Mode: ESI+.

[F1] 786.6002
m/z=184.074 | intensity=100 | ann=C12H10NO+; m/z=786.600 | intensity=27 | ann=C44H85NO8P+ precursor; m/z=185.077 | intensity=10; m/z=86.096 | intensity=7 | ann=C5H12N+; m/z=125.000 | intensity=6 | ann=C2H6O4P+
-> The ion is C44H85NO8P+. Class: Glycerophospholipids. Confidence 1.00. Observed at 17.0 min.

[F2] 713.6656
m/z=339.326 | intensity=100 | ann=C22H43O2+; m/z=321.316 | intensity=28; m/z=357.337 | intensity=20; m/z=303.305 | intensity=11; m/z=85.101 | intensity=10 | ann=C6H13+; m/z=97.101 | intensity=9 | ann=C7H13+; m/z=139.112 | intensity=8 | ann=C9H15O+; m/z=149.133 | intensity=8; m/z=153.127 | intensity=8 | ann=C10H17O+; m/z=167.143 | intensity=8 | ann=C11H19O+; m/z=135.117 | intensity=7 | ann=C10H15+; m/z=121.101 | intensity=7 | ann=C9H13+; m/z=109.101 | intensity=6 | ann=C8H13+; m/z=163.149 | intensity=6; m/z=95.085 | intensity=6 | ann=C7H11+; m/z=181.159 | intensity=6; m/z=125.096 | intensity=6 | ann=C8H13O+; m/z=111.116 | intensity=5 | ann=C8H15+; m/z=71.085 | intensity=5 | ann=C5H11+; m/z=195.175 | intensity=5; m/z=227.202 | intensity=5; m/z=213.185 | intensity=4
-> The ion is C44H89O6+. Confidence 0.97. Observed at 17.0 min.

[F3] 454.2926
m/z=313.274 | intensity=100 | ann=C19H37O3+; m/z=454.293 | intensity=28 | ann=C21H45NO7P+ precursor; m/z=282.279 | intensity=16 | ann=C18H36NO+; m/z=436.283 | intensity=15; m/z=95.085 | intensity=8 | ann=C7H11+; m/z=393.240 | intensity=8 | ann=C19H38O6P+ loss of C2H7NO; m/z=85.100 | intensity=7 | ann=C6H13+; m/z=98.983 | intensity=5 | ann=H4O4P+; m/z=216.063 | intensity=5; m/z=71.084 | intensity=4 | ann=C5H11+; m/z=109.101 | intensity=4; m/z=155.010 | intensity=4
-> Lipid: LPE 16:0 (C21H44NO7P, [M+H]+). Observed at 12.6 min.

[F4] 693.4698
m/z=521.456 | intensity=100 | ann=C33H61O4+; m/z=95.085 | intensity=23 | ann=C7H11+; m/z=97.101 | intensity=13 | ann=C7H13+; m/z=81.069 | intensity=12 | ann=C6H9+; m/z=109.101 | intensity=12 | ann=C8H13+; m/z=285.243 | intensity=11; m/z=123.117 | intensity=11 | ann=C9H15+; m/z=85.101 | intensity=10 | ann=C6H13+; m/z=533.456 | intensity=10 | ann=C34H61O4+; m/z=674.474 | intensity=8; m/z=211.206 | intensity=8; m/z=71.085 | intensity=5 | ann=C5H11+
-> C36H70O10P+; most likely C36H69O10P as [M+H]+. No structure assigned. Class: Glycerophospholipids. Confidence 0.97. Observed at 17.4 min.

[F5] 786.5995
m/z=184.074 | intensity=100 | ann=C12H10NO+; m/z=786.600 | intensity=27 | ann=C44H85NO8P+ precursor; m/z=185.077 | intensity=10; m/z=86.096 | intensity=7 | ann=C5H12N+; m/z=125.000 | intensity=5 | ann=C2H6O4P+
-> The ion is C44H85NO8P+. Confidence 1.00. Observed at 17.2 min.

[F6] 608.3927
m/z=467.373 | intensity=100 | ann=C28H51O5+; m/z=608.391 | intensity=40 | ann=C30H59NO9P+ precursor; m/z=121.101 | intensity=35 | ann=C9H13+; m/z=139.111 | intensity=30 | ann=C9H15O+; m/z=95.085 | intensity=20 | ann=C7H11+; m/z=97.101 | intensity=20 | ann=C7H13+; m/z=81.069 | intensity=16 | ann=C6H9+; m/z=69.069 | intensity=13 | ann=C5H9+; m/z=135.116 | intensity=12 | ann=C10H15+; m/z=280.264 | intensity=8 | ann=C18H34NO+; m/z=109.101 | intensity=8 | ann=C8H13+; m/z=231.159 | intensity=7 | ann=C12H23O4+; m/z=213.150 | intensity=5; m/z=149.132 | intensity=5 | ann=C11H17+
-> The ion is C30H59NO9P+. Class: Glycerophospholipids. Confidence 0.95. Observed at 13.1 min.

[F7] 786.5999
m/z=184.074 | intensity=100 | ann=C12H10NO+; m/z=786.600 | intensity=25 | ann=C44H85NO8P+ precursor; m/z=185.077 | intensity=9; m/z=86.096 | intensity=6 | ann=C5H12N+; m/z=125.000 | intensity=5 | ann=C2H6O4P+
-> Level 3: PC 36:2 | C44H84NO8P | [M+H]+. Only the total of carbons and double bonds is known. Observed at 18.0 min.

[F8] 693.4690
m/z=521.456 | intensity=100 | ann=C33H61O4+; m/z=95.085 | intensity=16 | ann=C7H11+; m/z=109.101 | intensity=12 | ann=C8H13+; m/z=81.069 | intensity=11 | ann=C6H9+; m/z=121.101 | intensity=8 | ann=C9H13+; m/z=135.117 | intensity=7 | ann=C10H15+; m/z=211.207 | intensity=7; m/z=311.258 | intensity=6 | ann=C19H35O3+; m/z=97.101 | intensity=6 | ann=C7H13+; m/z=285.243 | intensity=5; m/z=237.223 | intensity=4; m/z=71.084 | intensity=4 | ann=C5H11+
-> C36H70O10P+; most likely C36H69O10P as [M+H]+. No structure assigned. Confidence 0.99. Observed at 17.7 min.

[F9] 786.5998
m/z=184.074 | intensity=100 | ann=C12H10NO+; m/z=786.600 | intensity=30 | ann=C44H85NO8P+ precursor; m/z=185.077 | intensity=10; m/z=86.096 | intensity=7 | ann=C5H12N+; m/z=125.000 | intensity=6 | ann=C2H6O4P+; m/z=220.170 | intensity=4
-> phosphatidylcholine; PC 36:2; C44H84NO8P; [M+H]+. Only the total of carbons and double bonds is known. Observed at 16.9 min.

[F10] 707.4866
m/z=535.472 | intensity=100 | ann=C34H63O4+; m/z=95.085 | intensity=25 | ann=C7H11+; m/z=547.474 | intensity=17; m/z=109.101 | intensity=16 | ann=C8H13+; m/z=81.069 | intensity=15 | ann=C6H9+; m/z=135.117 | intensity=14 | ann=C10H15+; m/z=688.490 | intensity=10; m/z=149.132 | intensity=5 | ann=C11H17+
-> C37H72O10P+; most likely C37H71O10P as [M+H]+. No structure assigned. Confidence 0.96. Observed at 18.2 min.

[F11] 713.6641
m/z=339.326 | intensity=100 | ann=C22H43O2+; m/z=321.315 | intensity=26 | ann=C22H41O+; m/z=357.337 | intensity=20; m/z=303.305 | intensity=10; m/z=135.117 | intensity=8 | ann=C10H15+; m/z=139.112 | intensity=7 | ann=C9H15O+; m/z=85.101 | intensity=7 | ann=C6H13+; m/z=95.085 | intensity=7 | ann=C7H11+; m/z=153.127 | intensity=7 | ann=C10H17O+; m/z=167.144 | intensity=6; m/z=97.101 | intensity=6 | ann=C7H13+; m/z=125.097 | intensity=6; m/z=181.159 | intensity=6; m/z=71.085 | intensity=5 | ann=C5H11+; m/z=149.133 | intensity=5; m/z=121.101 | intensity=5 | ann=C9H13+; m/z=109.101 | intensity=5 | ann=C8H13+; m/z=191.180 | intensity=5; m/z=227.201 | intensity=4 | ann=C14H27O2+; m/z=213.185 | intensity=4 | ann=C13H25O2+; m/z=111.117 | intensity=4 | ann=C8H15+; m/z=241.216 | intensity=4
-> The ion is C44H89O6+. Confidence 0.97. Observed at 16.9 min.

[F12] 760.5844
m/z=184.073 | intensity=100 | ann=C5H15NO4P+; m/z=760.583 | intensity=19 | ann=C42H83NO8P+ precursor; m/z=218.155 | intensity=11; m/z=727.462 | intensity=7; m/z=302.212 | intensity=5; m/z=86.096 | intensity=4 | ann=C5H12N+
-> PC 34:1, C42H82NO8P, [M+H]+; phosphatidylcholine by its class-specific fragments. Only the total of carbons and double bonds is known. Observed at 16.4 min.

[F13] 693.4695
m/z=521.456 | intensity=100 | ann=C33H61O4+; m/z=95.085 | intensity=19 | ann=C7H11+; m/z=81.069 | intensity=12 | ann=C6H9+; m/z=285.243 | intensity=10 | ann=C17H33O3+; m/z=311.259 | intensity=10; m/z=109.101 | intensity=10 | ann=C8H13+; m/z=123.117 | intensity=9 | ann=C9H15+; m/z=211.206 | intensity=9; m/z=135.117 | intensity=8 | ann=C10H15+; m/z=83.085 | intensity=8 | ann=C6H11+; m/z=97.101 | intensity=8 | ann=C7H13+; m/z=237.222 | intensity=7; m/z=85.101 | intensity=7 | ann=C6H13+; m/z=71.084 | intensity=4 | ann=C5H11+; m/z=149.133 | intensity=4
-> C36H70O10P+; most likely C36H69O10P as [M+H]+. No structure assigned. Class: Glycerophospholipids. Confidence 0.99. Observed at 17.5 min.

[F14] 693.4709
m/z=521.456 | intensity=100 | ann=C33H61O4+; m/z=95.085 | intensity=23 | ann=C7H11+; m/z=109.101 | intensity=14 | ann=C8H13+; m/z=97.101 | intensity=13 | ann=C7H13+; m/z=81.069 | intensity=12 | ann=C6H9+; m/z=285.244 | intensity=11; m/z=123.117 | intensity=9 | ann=C9H15+; m/z=311.258 | intensity=8 | ann=C19H35O3+; m/z=211.207 | intensity=7; m/z=237.222 | intensity=7; m/z=135.117 | intensity=6 | ann=C10H15+; m/z=674.477 | intensity=4; m/z=149.132 | intensity=4
-> C36H70O10P+; most likely C36H69O10P as [M+H]+. No structure assigned. Confidence 0.99. Observed at 17.5 min.

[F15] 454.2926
m/z=313.274 | intensity=100 | ann=C19H37O3+; m/z=454.293 | intensity=28 | ann=C21H45NO7P+ precursor; m/z=282.279 | intensity=16 | ann=C18H36NO+; m/z=436.282 | intensity=14 | ann=C21H43NO6P+ loss of H2O; m/z=393.240 | intensity=7; m/z=85.100 | intensity=7 | ann=C6H13+; m/z=95.085 | intensity=6 | ann=C7H11+; m/z=216.063 | intensity=6; m/z=98.983 | intensity=5 | ann=H4O4P+; m/z=109.100 | intensity=4; m/z=155.010 | intensity=4; m/z=71.084 | intensity=4
-> Fragments are those of a lysophosphatidylethanolamine. Mass fits LPE 16:0, C21H44NO7P, as [M+H]+. Observed at 12.7 min.

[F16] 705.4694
m/z=533.456 | intensity=100 | ann=C34H61O4+; m/z=121.101 | intensity=20 | ann=C9H13+; m/z=95.085 | intensity=17 | ann=C7H11+; m/z=135.117 | intensity=16 | ann=C10H15+; m/z=81.069 | intensity=16 | ann=C6H9+; m/z=311.258 | intensity=10 | ann=C19H35O3+; m/z=109.101 | intensity=9 | ann=C8H13+; m/z=237.221 | intensity=8 | ann=C16H29O+; m/z=149.133 | intensity=6 | ann=C11H17+; m/z=205.195 | intensity=6 | ann=C15H25+; m/z=69.069 | intensity=4
-> C37H70O10P+; most likely C37H69O10P as [M+H]+. No structure assigned. Class: Glycerophospholipids. Confidence 0.96. Observed at 17.4 min.

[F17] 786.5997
m/z=184.074 | intensity=100 | ann=C12H10NO+; m/z=786.599 | intensity=27 | ann=C44H85NO8P+ precursor; m/z=185.076 | intensity=9; m/z=86.096 | intensity=6 | ann=C5H12N+; m/z=125.000 | intensity=5 | ann=C2H6O4P+
-> Level 3: PC 36:2 | C44H84NO8P | [M+H]+. Sum composition; the individual chains are not resolved. Observed at 17.2 min.

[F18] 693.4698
m/z=521.456 | intensity=100 | ann=C33H61O4+; m/z=95.085 | intensity=18 | ann=C7H11+; m/z=81.069 | intensity=11 | ann=C6H9+; m/z=109.101 | intensity=10 | ann=C8H13+; m/z=135.117 | intensity=9 | ann=C10H15+; m/z=83.085 | intensity=9 | ann=C6H11+; m/z=121.101 | intensity=9 | ann=C9H13+; m/z=97.101 | intensity=8 | ann=C7H13+; m/z=311.259 | intensity=8; m/z=211.206 | intensity=7; m/z=123.117 | intensity=7 | ann=C9H15+; m/z=85.101 | intensity=7 | ann=C6H13+; m/z=285.244 | intensity=5; m/z=71.085 | intensity=5 | ann=C5H11+; m/z=237.222 | intensity=5; m/z=149.133 | intensity=3
-> C36H70O10P+; most likely C36H69O10P as [M+H]+. No structure assigned. Confidence 1.00. Observed at 17.7 min.

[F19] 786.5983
m/z=184.074 | intensity=100 | ann=C12H10NO+; m/z=786.599 | intensity=24 | ann=C44H85NO8P+ precursor; m/z=185.077 | intensity=9; m/z=86.096 | intensity=6 | ann=C5H12N+; m/z=125.000 | intensity=5 | ann=C2H6O4P+
-> The ion is C44H85NO8P+. Class: Glycerophospholipids. Confidence 1.00. Observed at 17.7 min.

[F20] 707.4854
m/z=535.471 | intensity=100 | ann=C34H63O4+; m/z=95.085 | intensity=22 | ann=C7H11+; m/z=109.101 | intensity=13 | ann=C8H13+; m/z=547.471 | intensity=12 | ann=C35H63O4+; m/z=81.069 | intensity=12 | ann=C6H9+; m/z=123.116 | intensity=9 | ann=C9H15+; m/z=688.491 | intensity=9; m/z=311.259 | intensity=8; m/z=135.117 | intensity=7; m/z=237.222 | intensity=7; m/z=225.221 | intensity=6 | ann=C15H29O+; m/z=71.085 | intensity=5 | ann=C5H11+
-> C37H72O10P+; most likely C37H71O10P as [M+H]+. No structure assigned. Class: Glycerophospholipids. Confidence 0.96. Observed at 18.2 min.

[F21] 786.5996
m/z=184.074 | intensity=100 | ann=C12H10NO+; m/z=786.599 | intensity=26 | ann=C44H85NO8P+ precursor; m/z=185.077 | intensity=9; m/z=86.096 | intensity=6 | ann=C5H12N+; m/z=125.000 | intensity=5 | ann=C2H6O4P+
-> PC 36:2, C44H84NO8P, [M+H]+; phosphatidylcholine by its class-specific fragments. Observed at 17.2 min.

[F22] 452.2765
m/z=311.258 | intensity=100 | ann=C19H35O3+; m/z=452.276 | intensity=31 | ann=C21H43NO7P+ precursor; m/z=434.266 | intensity=14 | ann=C21H41NO6P+ loss of H2O; m/z=280.263 | intensity=14 | ann=C18H34NO+; m/z=95.085 | intensity=8 | ann=C7H11+; m/z=83.085 | intensity=8 | ann=C6H11+; m/z=121.100 | intensity=6 | ann=C9H13+; m/z=97.100 | intensity=6 | ann=C7H13+; m/z=391.224 | intensity=6 | ann=C19H36O6P+ loss of C2H7NO; m/z=135.116 | intensity=5 | ann=C10H15+; m/z=216.063 | intensity=4 | ann=C5H15NO6P+; m/z=69.069 | intensity=4 | ann=C5H9+; m/z=155.010 | intensity=4
-> lysophosphatidylethanolamine; LPE 16:1; C21H42NO7P; [M+H]+. Double-bond position and branching are not determined. Observed at 11.8 min.

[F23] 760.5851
m/z=184.074 | intensity=100 | ann=C12H10NO+; m/z=220.170 | intensity=18; m/z=760.584 | intensity=17 | ann=C42H83NO8P+ precursor; m/z=587.478 | intensity=9 | ann=C34H68O5P+
-> Level 3: PC 34:1 | C42H82NO8P | [M+H]+. Observed at 16.7 min.

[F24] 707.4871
m/z=535.472 | intensity=100 | ann=C34H63O4+; m/z=95.085 | intensity=25 | ann=C7H11+; m/z=81.069 | intensity=13 | ann=C6H9+; m/z=109.101 | intensity=13 | ann=C8H13+; m/z=547.473 | intensity=12; m/z=688.491 | intensity=11; m/z=123.116 | intensity=11 | ann=C9H15+; m/z=85.100 | intensity=11 | ann=C6H13+; m/z=71.085 | intensity=6 | ann=C5H11+; m/z=237.221 | intensity=5 | ann=C16H29O+
-> C37H72O10P+; most likely C37H71O10P as [M+H]+. No structure assigned. Confidence 0.96. Observed at 18.2 min.

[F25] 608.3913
m/z=467.373 | intensity=100 | ann=C28H51O5+; m/z=608.391 | intensity=44 | ann=C30H59NO9P+ precursor; m/z=121.101 | intensity=34 | ann=C9H13+; m/z=139.112 | intensity=28 | ann=C9H15O+; m/z=97.101 | intensity=18 | ann=C7H13+; m/z=81.069 | intensity=17 | ann=C6H9+; m/z=95.085 | intensity=17 | ann=C7H11+; m/z=69.069 | intensity=10 | ann=C5H9+; m/z=135.117 | intensity=7; m/z=231.159 | intensity=6 | ann=C12H23O4+; m/z=280.265 | intensity=5; m/z=203.129 | intensity=4
-> The ion is C30H59NO9P+. Confidence 0.95. Observed at 13.1 min.

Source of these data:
Source: Pleionea
MS platform: impact II
Study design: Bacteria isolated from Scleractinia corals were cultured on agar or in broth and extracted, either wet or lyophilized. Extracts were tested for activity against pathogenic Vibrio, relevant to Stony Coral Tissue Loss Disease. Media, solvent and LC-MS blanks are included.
Run details: medium: broth; extract: Lyophilized; strain: CnH1-48
Project: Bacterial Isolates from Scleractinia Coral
